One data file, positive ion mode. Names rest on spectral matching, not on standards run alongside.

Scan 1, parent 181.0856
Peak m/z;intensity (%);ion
163.075;100.0;C10H11O2+ loss of H2O
181.085;73.8;C10H13O3+ precursor
135.080;20.7;C9H11O+ loss of CH2O2
121.065;17.2;C8H9O+ loss of C2H4O2
125.059;9.7;C7H9O2+ loss of C3H4O
111.968;8.5;
139.075;8.5;C8H11O2+ loss of C2H2O
93.070;8.4;C7H9+ loss of C3H4O3
57.034;7.4;C3H5O+
107.085;7.4;C8H11+ loss of C2H2O3
164.080;6.0;
117.070;5.5;C9H9+ loss of CH2O2 + H2O
129.979;4.9;
79.054;4.7;C6H7+
145.065;4.4;C10H9O+ loss of 2 H2O
107.049;4.4;C7H7O+ loss of C3H6O2
Call: Ion formula C10H13O3+; adduct and structure open. Observed at 1.2 min.

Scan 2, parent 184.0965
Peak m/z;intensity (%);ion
184.096;100.0;C9H14NO3+ precursor
139.075;45.3;C8H11O2+ loss of CH3NO
122.060;34.0;C7H8NO+ loss of C2H6O2
125.059;33.3;C7H9O2+ loss of C2H5NO
167.070;25.6;C9H11O3+ loss of NH3
80.049;16.8;C5H6N+
166.086;13.1;C9H12NO2+ loss of H2O
84.959;11.4;
128.107;9.4;C7H14NO+ loss of C2O2
121.101;8.0;
81.070;7.8;C6H9+
124.039;7.8;C6H6NO2+ loss of C3H8O
97.065;7.0;C6H9O+ loss of C3H5NO2
113.963;6.6;
121.065;6.1;C8H9O+ loss of CH5NO2
157.086;6.1;C8H13O3+ loss of HCN
93.070;5.5;C7H9+ loss of C2H5NO3
131.974;5.2;
Call: Ion formula C9H14NO3+; adduct and structure open. Observed at 1.2 min.

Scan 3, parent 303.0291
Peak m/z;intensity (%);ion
273.019;100.0;C11H11Cl2N2O2+ loss of CH2O
113.059;57.7;C6H9O2+
285.019;51.3;C12H11Cl2N2O2+ loss of H2O
158.060;36.5;C10H8NO+
118.065;33.3;C8H8N+
163.086;31.4;C9H11N2O+
146.060;28.3;C9H8NO+
219.031;25.9;C11H8ClN2O+ loss of CH5ClO2
130.065;22.9;C9H8N+
255.008;22.7;C11H9Cl2N2O+ loss of CH4O2
206.036;21.7;C11H9ClNO+ loss of CH4ClNO2
175.086;19.9;C10H11N2O+
176.070;17.3;C10H10NO2+
162.078;16.4;C9H10N2O+•
173.071;12.4;C10H9N2O+
143.073;10.5;C10H9N+•
119.049;9.0;C8H7O+
274.022;7.9;
Call: Ion C12H13Cl2N2O3+, likely [M+H]+ of C12H12Cl2N2O3; structure open. Observed at 1.2 min.

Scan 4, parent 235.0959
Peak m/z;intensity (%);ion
217.085;100.0;C13H13O3+ loss of H2O
235.095;81.4;C13H15O4+ precursor
191.070;40.3;C11H11O3+ loss of C2H4O
189.091;37.6;C12H13O2+ loss of CH2O2
175.075;36.6;C11H11O2+ loss of C2H4O2
161.096;22.4;C11H13O+ loss of C2H2O3
207.065;21.3;C11H11O4+ loss of C2H4
185.059;18.1;C12H9O2+ loss of CH6O2
174.067;12.5;C11H10O2+•
193.048;10.0;C10H9O4+ loss of C3H6
217.049;8.9;
218.089;8.1;
179.106;6.2;C11H15O2+ loss of C2O2
62.982;6.2;
193.930;5.6;
137.059;5.5;C8H9O2+ loss of C5H6O2
161.059;5.4;C10H9O2+ loss of C3H6O2
95.085;5.3;C7H11+
Call: Ion C13H15O4+, likely [M+H]+ of C13H14O4; structure open. Observed at 1.2 min.

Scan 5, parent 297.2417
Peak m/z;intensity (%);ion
95.085;100.0;C7H11+
81.070;94.2;C6H9+
279.231;88.5;C18H31O2+ loss of H2O
71.085;80.8;C5H11+
205.081;68.5;
99.080;59.3;C6H11O+
109.101;51.9;C8H13+
67.054;49.9;C5H7+
69.070;45.9;C5H9+
97.101;38.2;C7H13+
249.107;36.1;
135.117;33.2;C10H15+
107.085;32.7;C8H11+
121.101;32.3;C9H13+
147.116;32.2;C11H15+
83.085;31.5;C6H11+
261.220;30.5;C18H29O+ loss of 2 H2O
250.937;28.9;
Call: Ion formula C18H33O3+; adduct and structure open. Observed at 1.2 min.

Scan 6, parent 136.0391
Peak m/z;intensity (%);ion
136.039;100.0;C7H6NO2+ precursor
108.044;29.9;C6H6NO+ loss of CO
80.049;14.7;C5H6N+ loss of C2O2
109.028;12.7;C6H5O2+ loss of HCN
127.039;10.4;
79.054;8.8;
81.070;7.6;
91.054;7.1;
119.049;6.3;
107.049;6.2;
109.064;4.4;
53.039;3.3;C4H5+ loss of C3HNO2
126.055;3.2;
94.029;3.0;C5H4NO+ loss of C2H2O
123.031;2.9;
95.049;2.9;
93.070;2.2;
107.085;2.1;
Call: Ion formula C7H6NO2+; adduct and structure open. Observed at 1.2 min.

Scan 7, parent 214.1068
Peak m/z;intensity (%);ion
172.096;100.0;C8H14NO3+ loss of C2H2O
172.042;40.7;
151.072;30.2;
214.107;21.2;C10H16NO4+ precursor
154.032;20.3;
57.070;12.1;C4H9+
86.096;9.7;C5H12N+
85.065;7.8;C5H9O+
149.059;5.6;C9H9O2+ loss of CH7NO2
110.060;5.5;C6H8NO+
195.065;4.8;
149.940;4.5;
173.100;4.5;
169.097;4.4;
196.096;4.3;C10H14NO3+ loss of H2O
Call: Ion formula C10H16NO4+; adduct and structure open. Observed at 1.2 min.

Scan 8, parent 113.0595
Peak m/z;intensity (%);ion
113.059;100.0;C6H9O2+ precursor
69.033;58.2;C4H5O+ loss of C2H4O
71.049;21.9;C4H7O+ loss of C2H2O
67.054;18.6;C5H7+ loss of CH2O2
68.049;14.1;
72.937;13.3;
95.049;12.0;C6H7O+ loss of H2O
96.081;8.5;
90.948;7.3;
70.029;6.4;
85.065;5.8;C5H9O+ loss of CO
79.054;4.6;
69.070;4.2;C5H9+ loss of CO2
96.008;4.0;
108.958;2.6;
95.013;2.6;
57.034;2.3;C3H5O+ loss of C3H4O
Call: Ion formula C6H9O2+; adduct and structure open. Observed at 1.3 min.
Candidates for C6H10O3 [M+H-H2O]+, with the chance of each: 0.14 (Hydroxyethyl)methacrylate, C=C(C)C(=O)OCCO; 0.86 none of these

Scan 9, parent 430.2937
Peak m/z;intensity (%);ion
214.107;100.0;C10H16NO4+
412.283;60.7;C26H38NO3+ loss of H2O
170.117;30.6;C9H16NO2+
430.296;20.0;C26H40NO4+ precursor
182.117;10.0;C10H16NO2+
161.132;9.2;C12H17+
340.225;9.0;C22H30NO2+ loss of C4H10O2
413.289;8.3;
272.078;7.7;
394.274;6.5;C26H36NO2+ loss of 2 H2O
107.085;6.5;C8H11+
358.235;5.5;
171.117;5.5;
215.111;5.0;
95.085;5.0;C7H11+
370.797;4.9;
355.209;4.9;
365.140;4.9;
Call: Level 3: C26H39NO4 | [M+H]+ | C1(C)(C2C=CC3CC(C)CC(C)C3C2C(=O)c2c(O)c(C(C)CC)n(C)c2O)OC1C or isomer. Observed at 1.3 min.

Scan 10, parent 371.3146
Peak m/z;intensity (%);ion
147.065;100.0;C6H11O4+
129.054;88.9;C6H9O3+
101.060;52.7;C5H9O2+
111.044;46.8;C6H7O2+
71.085;26.0;C5H11+
57.070;20.9;C4H9+
125.059;20.1;
181.085;13.9;
163.075;12.6;
97.101;11.3;
55.055;11.2;C4H7+
139.075;10.2;
199.096;5.1;
91.057;5.1;
83.049;4.1;C5H7O+
Call: Tentative: Di(2-ethylhexyl) adipate (C22H42O4, [M+H]+), CCCCC(CC)COC(=O)CCCCC(=O)OCC(CC)CCCC, or a close isomer. Observed at 1.3 min.

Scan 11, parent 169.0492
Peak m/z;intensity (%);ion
169.049;100.0;C8H9O4+ precursor
123.044;31.2;C7H7O2+ loss of CH2O2
79.054;17.6;C6H7+ loss of C2H2O4
151.039;12.7;C8H7O3+ loss of H2O
109.028;7.9;C6H5O2+ loss of C2H4O2
95.049;5.9;C6H7O+ loss of C2H2O3
107.049;5.5;C7H7O+ loss of CH2O3
81.033;3.9;C5H5O+ loss of C3H4O3
146.961;3.5;
123.080;3.2;
128.950;2.9;
109.065;2.8;
151.074;2.6;
105.033;2.3;C7H5O+ loss of CH2O2 + H2O
81.070;1.7;C6H9+ loss of C2O4
95.085;1.6;
152.033;1.5;
141.054;1.5;C7H9O3+ loss of CO
Call: Ion formula C8H9O4+; adduct and structure open. Observed at 1.4 min.

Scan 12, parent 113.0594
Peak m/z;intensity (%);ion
113.059;100.0;C6H9O2+ precursor
69.033;64.8;C4H5O+ loss of C2H4O
68.049;13.5;
72.937;12.9;
67.054;12.7;C5H7+ loss of CH2O2
96.080;8.7;
70.029;8.6;
95.049;8.5;C6H7O+ loss of H2O
71.049;8.2;C4H7O+ loss of C2H2O
90.947;7.6;
79.054;5.1;
96.008;4.7;
69.070;4.6;C5H9+ loss of CO2
85.065;4.3;C5H9O+ loss of CO
Call: Ion formula C6H9O2+; adduct and structure open. Observed at 1.4 min.
Candidates for C6H10O3 [M+H-H2O]+, with the chance of each: 0.14 (Hydroxyethyl)methacrylate, C=C(C)C(=O)OCCO; 0.86 none of these

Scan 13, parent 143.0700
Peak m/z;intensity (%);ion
57.034;100.0;C3H5O+ loss of C4H6O2
125.059;35.8;C7H9O2+ loss of H2O
120.023;23.8;
143.070;20.0;C7H11O3+ precursor
125.023;18.3;
97.065;13.2;C6H9O+ loss of CH2O2
84.960;6.1;
97.028;5.9;C5H5O2+ loss of C2H6O
55.054;5.9;C4H7+ loss of C3H4O3
79.054;4.9;C6H7+ loss of CH2O2 + H2O
83.049;4.4;C5H7O+ loss of C2H4O2
97.101;4.3;
115.039;4.2;C5H7O3+ loss of C2H4
69.033;4.1;C4H5O+ loss of C3H6O2
Call: Ion formula C7H11O3+; adduct and structure open. Observed at 1.4 min.

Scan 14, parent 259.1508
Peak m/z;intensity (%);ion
165.088;100.0;C6H9N6+ loss of C3H10O3
195.098;49.6;C7H11N6O+ loss of C2H8O2
151.072;18.1;
227.124;13.0;C8H15N6O2+ loss of CH4O
Call: Ion C9H19N6O3+, likely [M+H]+ of C9H18N6O3; structure open. Observed at 1.5 min.
Candidates for C9H18N6O3 [M+H]+, with the chance of each: 0.45 COCNc1nc(NCOC)nc(NCOC)n1; 0.24 COCNc1nc(N)nc(N(COC)COC)n1; 0.31 none of these

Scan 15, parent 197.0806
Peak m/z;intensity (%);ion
153.091;100.0;C9H13O2+ loss of CO2
197.080;66.1;C10H13O4+ precursor
125.023;56.7;C6H5O3+ loss of C4H8O
137.059;51.9;C8H9O2+ loss of C2H4O2
142.049;47.3;
181.085;47.0;
139.039;40.5;C7H7O3+ loss of C3H6O
125.059;35.1;C7H9O2+ loss of C3H4O2
180.101;31.5;
139.075;27.5;C8H11O2+ loss of C2H2O2
109.064;22.5;C7H9O+ loss of C3H4O3
81.070;21.0;C6H9+
115.039;19.5;C5H7O3+ loss of C5H6O
111.080;17.4;C7H11O+ loss of C3H2O3
97.028;16.2;C5H5O2+
83.013;11.6;C4H3O2+
100.039;11.3;
156.102;11.0;
Call: Ion formula C10H13O4+; adduct and structure open. Observed at 1.5 min.

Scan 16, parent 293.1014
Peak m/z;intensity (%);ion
257.080;100.0;C15H13O4+ loss of 2 H2O
275.091;32.4;C15H15O5+ loss of H2O
229.086;25.5;C14H13O3+ loss of CH2O2 + H2O
258.084;9.4;
201.090;8.4;C13H13O2+ loss of C2H4O4
239.069;6.7;C15H11O3+ loss of 3 H2O
213.090;6.1;C14H13O2+ loss of CH4O4
187.087;5.2;
211.075;4.8;C14H11O2+ loss of CH6O4
189.103;4.7;
95.085;4.3;
145.076;4.1;
197.060;4.1;C13H9O2+ loss of C2H8O4
Call: Level 3: C15H16O6 | [M+H]+ | Altenuene or isomer | COc1cc(O)c2c(c1)C1=CC(O)C(O)CC1(C)OC2=O. Observed at 1.5 min.

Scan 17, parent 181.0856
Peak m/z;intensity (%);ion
163.075;100.0;C10H11O2+ loss of H2O
181.085;72.0;C10H13O3+ precursor
135.080;18.8;C9H11O+ loss of CH2O2
121.064;16.7;C8H9O+ loss of C2H4O2
125.059;10.5;C7H9O2+ loss of C3H4O
139.075;8.5;C8H11O2+ loss of C2H2O
57.034;7.9;C3H5O+
93.070;7.2;C7H9+ loss of C3H4O3
107.085;6.4;C8H11+ loss of C2H2O3
164.079;6.2;
111.968;6.0;
117.070;5.8;C9H9+ loss of CH2O2 + H2O
107.049;4.1;C7H7O+ loss of C3H6O2
145.064;4.1;C10H9O+ loss of 2 H2O
79.054;4.0;C6H7+
Call: Ion formula C10H13O3+; adduct and structure open. Observed at 1.5 min.

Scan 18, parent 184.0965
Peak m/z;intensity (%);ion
184.096;100.0;C9H14NO3+ precursor
139.075;44.5;C8H11O2+ loss of CH3NO
125.059;34.4;C7H9O2+ loss of C2H5NO
167.070;25.9;C9H11O3+ loss of NH3
84.959;13.4;
151.072;13.1;
166.086;12.7;C9H12NO2+ loss of H2O
123.044;9.9;C7H7O2+ loss of C2H7NO
81.070;9.5;C6H9+
121.101;8.4;
95.049;8.2;C6H7O+ loss of C3H7NO2
113.963;7.2;
97.065;6.9;C6H9O+ loss of C3H5NO2
157.086;6.5;C8H13O3+ loss of HCN
142.049;6.2;C6H8NO3+ loss of C3H6
93.070;5.9;C7H9+ loss of C2H5NO3
121.065;5.5;C8H9O+ loss of CH5NO2
167.106;5.2;
Call: Ion C9H14NO3+, likely [M+H]+ of C9H13NO3; structure open. Observed at 1.5 min.
Candidates for C9H13NO3 [M+H]+, with the chance of each: 0.19 3-Aipta, CC(=O)C1=C(O)C(C(C)C)NC1=O; 0.81 none of these

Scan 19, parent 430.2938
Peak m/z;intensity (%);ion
214.107;100.0;C10H16NO4+
412.284;71.5;C26H38NO3+ loss of H2O
170.117;24.5;C9H16NO2+ (*c1c(O)c(C(C)CC)n(C)c1O)
182.117;22.7;C10H16NO2+
394.271;15.3;
430.294;15.3;C26H40NO4+ precursor
358.237;14.3;C22H32NO3+ (*C1C=CC2CC(C)CC(C)C2C1C(=O)c1c(O)c(C(C)CC)n(C)c1O)
413.289;13.4;
161.132;12.4;C12H17+
340.226;11.2;C22H30NO2+ loss of C4H10O2
271.204;9.3;
163.148;8.1;C12H19+
196.097;4.7;C10H14NO3+ (*C(=O)c1c(O)c(C(C)CC)n(C)c1O)
145.101;4.5;C11H13+
105.070;4.5;C8H9+
95.085;4.4;C7H11+
213.164;4.4;C16H21+
147.116;4.2;C11H15+
Call: [M+H]+ of C26H39NO4; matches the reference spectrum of CCC(C)c1c(O)c(C(=O)C2C3C(C)CC(C)CC3C=CC2C2(C)OC2C)c(O)n1C. Observed at 1.5 min.

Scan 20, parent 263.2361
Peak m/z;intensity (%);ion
263.236;100.0;C18H31O+ precursor
95.085;84.4;C7H11+
217.036;77.6;
81.070;76.4;C6H9+
245.226;65.9;C18H29+ loss of H2O
109.101;49.8;C8H13+
245.090;42.8;
203.082;36.9;
91.054;34.7;C7H7+
223.008;30.4;
67.054;29.9;C5H7+
175.087;29.9;
133.101;29.6;C10H13+
195.013;26.9;
123.116;26.7;C9H15+
161.132;25.3;C12H17+
121.101;24.9;C9H13+
147.117;23.0;C11H15+
Call: Ion formula C18H31O+; adduct and structure open. Observed at 1.5 min.

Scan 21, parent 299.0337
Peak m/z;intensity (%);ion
299.034;100.0;C13H13Cl2N2O2+ precursor
257.024;49.4;C11H11Cl2N2O+ loss of C2H2O
178.041;27.4;C10H9ClN+
130.065;25.8;C9H8N+
258.006;7.4;
281.024;6.8;C13H11Cl2N2O+ loss of H2O
220.052;6.2;C12H11ClNO+ loss of CH2ClNO
143.073;5.4;C10H9N+•
131.049;5.2;C9H7O+
221.047;5.2;C11H10ClN2O+ loss of C2H3ClO
172.075;3.9;C11H10NO+
148.075;3.7;C9H10NO+
81.070;3.1;C6H9+
95.085;3.1;C7H11+
189.102;3.1;C11H13N2O+
69.070;2.8;C5H9+
179.026;2.7;C10H8ClO+
185.071;2.5;C11H9N2O+
Call: Ion formula C13H13Cl2N2O2+; adduct and structure open. Observed at 1.6 min.

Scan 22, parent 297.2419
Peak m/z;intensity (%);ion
81.070;100.0;C6H9+
95.085;100.0;C7H11+
71.085;88.1;C5H11+
99.080;71.9;C6H11O+
279.231;70.4;C18H31O2+ loss of H2O
67.054;68.1;C5H7+
109.101;60.5;C8H13+
69.070;48.1;C5H9+
83.085;44.5;C6H11+
205.080;42.8;
97.101;42.2;C7H13+
232.927;42.1;
93.069;39.2;C7H9+
135.117;37.1;C10H15+
252.068;36.9;
107.085;36.5;C8H11+
125.096;36.5;C8H13O+
147.117;35.6;C11H15+
Call: Ion formula C18H33O3+; adduct and structure open. Observed at 1.6 min.

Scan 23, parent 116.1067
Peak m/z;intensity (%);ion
116.107;100.0;C6H14NO+ precursor
57.070;34.1;C4H9+ loss of C2H5NO
59.049;10.5;C3H7O+ loss of C3H7N
98.096;7.4;C6H12N+ loss of H2O
70.065;6.9;C4H8N+ loss of C2H6O
69.070;6.7;C5H9+ loss of CH5NO
87.068;2.5;
56.965;2.2;
72.081;2.1;C4H10N+ loss of C2H4O
57.034;1.7;C3H5O+ loss of C3H9N
88.075;1.7;C4H10NO+ loss of C2H4
99.044;1.6;
100.112;1.6;
55.054;1.4;C4H7+ loss of C2H7NO
98.060;1.4;
Call: Ion formula C6H14NO+; adduct and structure open. Observed at 1.6 min.

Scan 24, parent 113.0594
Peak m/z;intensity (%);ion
113.059;100.0;C6H9O2+ precursor
69.033;66.8;C4H5O+ loss of C2H4O
72.937;12.3;
68.049;12.2;
67.054;11.9;C5H7+ loss of CH2O2
96.080;9.1;
90.947;8.3;
95.049;7.8;C6H7O+ loss of H2O
70.029;7.7;
71.049;7.1;C4H7O+ loss of C2H2O
96.008;4.6;
79.054;4.6;
69.070;4.3;C5H9+ loss of CO2
85.064;3.6;C5H9O+ loss of CO
57.034;3.0;C3H5O+ loss of C3H4O
95.085;2.9;
108.958;2.8;
Call: Ion formula C6H9O2+; adduct and structure open. Observed at 1.6 min.
Candidates for C6H10O3 [M+H-H2O]+, with the chance of each: 0.14 (Hydroxyethyl)methacrylate, C=C(C)C(=O)OCCO; 0.86 none of these

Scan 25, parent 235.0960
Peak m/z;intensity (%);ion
217.085;100.0;C13H13O3+ loss of H2O
235.096;81.2;C13H15O4+ precursor
189.090;35.9;C12H13O2+ loss of CH2O2
191.070;34.9;C11H11O3+ loss of C2H4O
175.075;32.0;C11H11O2+ loss of C2H4O2
207.064;20.7;C11H11O4+ loss of C2H4
161.096;19.8;C11H13O+ loss of C2H2O3
185.059;17.0;C12H9O2+ loss of CH6O2
174.067;9.6;
193.048;8.5;C10H9O4+ loss of C3H6
218.089;7.6;
217.049;7.3;
199.077;7.1;
175.111;7.1;
179.106;5.7;C11H15O2+ loss of C2O2
81.070;5.6;C6H9+
189.126;5.4;
147.116;4.9;C11H15+ loss of C2O4
Call: Ion C13H15O4+, likely [M+H]+ of C13H14O4; structure open. Observed at 1.7 min.

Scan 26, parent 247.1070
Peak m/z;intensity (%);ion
145.076;100.0;C9H9N2+
187.086;73.6;C11H11N2O+ loss of C2H4O2
205.097;19.4;C11H13N2O2+ loss of C2H2O
118.065;9.2;C8H8N+
197.044;7.6;
146.060;6.3;C9H8NO+
177.102;5.7;C10H13N2O+ loss of C3H2O2
188.089;5.3;
Call: Ion C13H15N2O3+, likely [M+H]+ of C13H14N2O3; structure open. Observed at 1.8 min.

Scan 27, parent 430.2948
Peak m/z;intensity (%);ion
214.107;100.0;C10H16NO4+
412.284;34.2;C26H38NO3+ loss of H2O
182.117;24.7;C10H16NO2+
170.117;20.8;C9H16NO2+
413.287;9.6;
340.225;5.8;C22H30NO2+ loss of C4H10O2
271.205;5.4;
196.133;4.9;C11H18NO2+
159.117;4.9;C12H15+
355.212;4.9;
145.102;4.7;C11H13+
430.291;4.3;C26H40NO4+ precursor
358.237;4.0;C22H32NO3+ loss of C4H8O
Call: [M+H]+ of C26H39NO4; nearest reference CCC(C)c1c(O)c(C(=O)C2C3C(C)CC(C)CC3C=CC2C2(C)OC2C)c(O)n1C, or a close isomer. Observed at 1.8 min.

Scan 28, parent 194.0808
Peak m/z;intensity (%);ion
137.059;100.0;C8H9O2+ loss of C2H3NO
178.086;45.6;
109.065;39.6;C7H9O+ loss of C3H3NO2
81.070;37.5;C6H9+
113.963;16.3;
136.039;15.8;C7H6NO2+ loss of C3H6O
151.075;15.5;C9H11O2+ loss of HNCO
133.065;14.4;C9H9O+ loss of CH3NO2
154.049;13.5;C7H8NO3+ loss of C3H4
150.091;13.0;C9H12NO+ loss of CO2
179.070;12.0;
105.070;9.7;C8H9+ loss of C2H3NO3
131.974;9.6;
112.075;8.8;C6H10NO+ loss of C4H2O2
140.034;8.1;C6H6NO3+ loss of C4H6
165.088;6.6;
69.070;6.6;C5H9+
122.096;6.5;C8H12N+ loss of C2O3
Call: Ion formula C10H12NO3+; adduct and structure open. Observed at 1.9 min.

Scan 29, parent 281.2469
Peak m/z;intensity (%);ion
69.070;100.0;C5H9+
97.101;93.5;C7H13+
83.085;91.8;C6H11+
95.085;69.0;C7H11+
81.070;64.5;C6H9+
245.226;60.7;C18H29+ loss of 2 H2O
109.101;49.2;C8H13+
263.236;47.4;C18H31O+ loss of H2O
258.091;43.9;
111.117;43.2;C8H15+
57.070;42.8;C4H9+
55.054;39.8;C4H7+
133.101;37.8;C10H13+
147.116;33.2;C11H15+
67.054;30.4;C5H7+
121.101;27.3;C9H13+
123.117;27.3;C9H15+
135.117;26.6;C10H15+
Call: Ion formula C18H33O2+; adduct and structure open. Observed at 1.9 min.

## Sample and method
Sample origin: Alternaria
Acquired on: Q Exactive
Preparation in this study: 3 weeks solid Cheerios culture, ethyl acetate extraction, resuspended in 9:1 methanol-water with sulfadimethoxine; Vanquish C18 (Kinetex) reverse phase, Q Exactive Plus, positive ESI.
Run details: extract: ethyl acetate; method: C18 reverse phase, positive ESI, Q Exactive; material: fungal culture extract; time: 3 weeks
Data set: Chemical and Genetic Fungal Diversity
Accession: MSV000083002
